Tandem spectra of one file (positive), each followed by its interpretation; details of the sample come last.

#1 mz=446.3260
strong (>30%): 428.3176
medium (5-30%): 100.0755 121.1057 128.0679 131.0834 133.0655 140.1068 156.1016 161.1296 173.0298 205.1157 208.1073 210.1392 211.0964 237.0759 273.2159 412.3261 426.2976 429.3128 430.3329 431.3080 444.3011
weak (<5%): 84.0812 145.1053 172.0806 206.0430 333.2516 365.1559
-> Ion formula C27H44NO4+; adduct and structure open. Confidence 0.96. Retention 184 s.
Peaks:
- 428.3176 = C27H42NO3+ (loss of H2O)
- 211.0964 = C11H15O4+
- 156.1016 = C8H14NO2+
- 140.1068 = C8H14NO+
- 133.0655 = C9H9O+
- 100.0755 = C5H10NO+
- 84.0812 = C5H10N+

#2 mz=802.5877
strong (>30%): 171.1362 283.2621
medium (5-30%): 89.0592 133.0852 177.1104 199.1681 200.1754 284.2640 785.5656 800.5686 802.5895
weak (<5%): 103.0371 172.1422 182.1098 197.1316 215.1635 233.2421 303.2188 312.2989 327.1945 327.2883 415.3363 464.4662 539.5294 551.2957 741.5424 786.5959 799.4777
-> C40H84NO14+; most likely C40H80O14 as [M+NH4]+. No structure assigned. Confidence 0.93. Retention 334 s.
Peaks:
- 802.5895 = C40H84NO14+ (precursor)
- 785.5656 = C40H81O14+ (loss of NH3)
- 415.3363 = C31H43+
- 283.2621 = C18H35O2+
- 199.1681 = C12H23O2+
- 133.0852 = C6H13O3+
- 89.0592 = C4H9O2+
Candidates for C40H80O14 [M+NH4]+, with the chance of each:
- CCCCCCCCCCCCCCCC(=O)OCCOCCOCCOCCOCCOCCOCCOCCOCCOCCOCCOCCO: 48%
- none of these: 52%

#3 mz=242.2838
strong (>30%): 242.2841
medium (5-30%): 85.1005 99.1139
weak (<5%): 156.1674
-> Ion formula C16H36N+; adduct and structure open. Likely class: Organonitrogen compounds. Confidence 1.00. Retention 411 s.
Peaks:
- 242.2841 = C16H36N+ (precursor)
- 85.1005 = C6H13+

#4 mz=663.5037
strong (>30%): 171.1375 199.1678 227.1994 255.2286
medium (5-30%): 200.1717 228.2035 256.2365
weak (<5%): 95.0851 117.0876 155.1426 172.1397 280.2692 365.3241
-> Ion formula C36H71O10+; adduct and structure open. This ion alone may not settle the call. Confidence 0.92. Retention 428 s.
Peaks:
- 227.1994 = C14H27O2+
- 199.1678 = C12H23O2+
- 171.1375 = C10H19O2+

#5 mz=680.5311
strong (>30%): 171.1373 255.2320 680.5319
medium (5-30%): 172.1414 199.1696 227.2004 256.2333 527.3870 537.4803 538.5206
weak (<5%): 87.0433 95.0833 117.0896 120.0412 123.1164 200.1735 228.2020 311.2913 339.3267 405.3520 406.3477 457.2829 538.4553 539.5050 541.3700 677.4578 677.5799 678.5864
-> C36H74NO10+; most likely C36H70O10 as [M+NH4]+. No structure assigned. Confidence 0.95. Retention 430 s.
Peaks:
- 680.5319 = C36H74NO10+ (precursor)
- 538.5206 = C34H68NO3+
- 255.2320 = C16H31O2+
- 227.2004 = C14H27O2+
- 199.1696 = C12H23O2+
- 171.1373 = C10H19O2+
Candidates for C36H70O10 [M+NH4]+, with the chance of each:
- CCCCCCCCCCCCCC(=O)OCCOCCOCCOCCOCCOCCOCCOC(=O)CCCCCCC (in silico): 20%
- none of these: 80%

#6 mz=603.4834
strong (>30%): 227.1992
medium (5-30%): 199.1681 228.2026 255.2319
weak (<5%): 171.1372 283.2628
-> Ion formula C34H67O8+; adduct and structure open. This ion alone may not settle the call. Confidence 0.96. Retention 477 s.
Peaks:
- 255.2319 = C16H31O2+
- 227.1992 = C14H27O2+
- 199.1681 = C12H23O2+

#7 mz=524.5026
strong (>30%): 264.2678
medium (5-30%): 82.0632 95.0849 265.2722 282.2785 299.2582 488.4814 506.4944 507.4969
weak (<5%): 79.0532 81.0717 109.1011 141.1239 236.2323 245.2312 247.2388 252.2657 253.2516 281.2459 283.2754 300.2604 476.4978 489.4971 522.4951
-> Fragments are those of a ceramide. Mass fits Cer 18:1;O2/15:0, C33H65NO3, as [M+H]+. Retention 509 s.
Peaks:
- 506.4944 = C33H64NO2+ (loss of H2O)
- 488.4814 = C33H62NO+ (loss of 2 H2O)
- 299.2582 = C18H35O3+
- 282.2785 = C18H36NO+
- 264.2678 = C18H34N+
- 109.1011 = C8H13+
- 95.0849 = C7H11+

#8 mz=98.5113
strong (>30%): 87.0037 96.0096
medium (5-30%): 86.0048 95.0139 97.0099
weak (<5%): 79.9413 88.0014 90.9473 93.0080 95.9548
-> Unknown. Retention 616 s.

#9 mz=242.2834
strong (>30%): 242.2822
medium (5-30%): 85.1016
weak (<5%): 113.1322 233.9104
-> Ion formula C16H36N+; adduct and structure open. Likely class: Organonitrogen compounds. Confidence 1.00. Retention 698 s.
Peaks:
- 242.2822 = C16H36N+ (precursor)
- 113.1322 = C8H17+
- 85.1016 = C6H13+

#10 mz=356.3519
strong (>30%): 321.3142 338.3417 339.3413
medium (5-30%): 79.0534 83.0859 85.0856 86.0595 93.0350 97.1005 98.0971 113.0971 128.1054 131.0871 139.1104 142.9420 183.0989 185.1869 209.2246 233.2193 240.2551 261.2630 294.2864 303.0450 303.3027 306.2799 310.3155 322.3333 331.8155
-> Ion formula C22H46NO2+; adduct and structure open. Confidence 0.99. Retention 715 s.
Peaks:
- 338.3417 = C22H44NO+ (loss of H2O)
- 321.3142 = C22H41O+ (loss of H2O + NH3)
- 303.3027 = C22H39+ (loss of 2 H2O + NH3)
- 98.0971 = C6H12N+
- 97.1005 = C7H13+
- 86.0595 = C4H8NO+
- 83.0859 = C6H11+
- 79.0534 = C6H7+

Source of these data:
Organism or sample type: Homo sapiens
Acquired on: maXis
Sample metadata: method: RP C18 LC-MS/MS positive, maXis qTOF; material: feces (swab extract); extract: 90% ethanol
Title: AMG 500 antibiotics 09222016
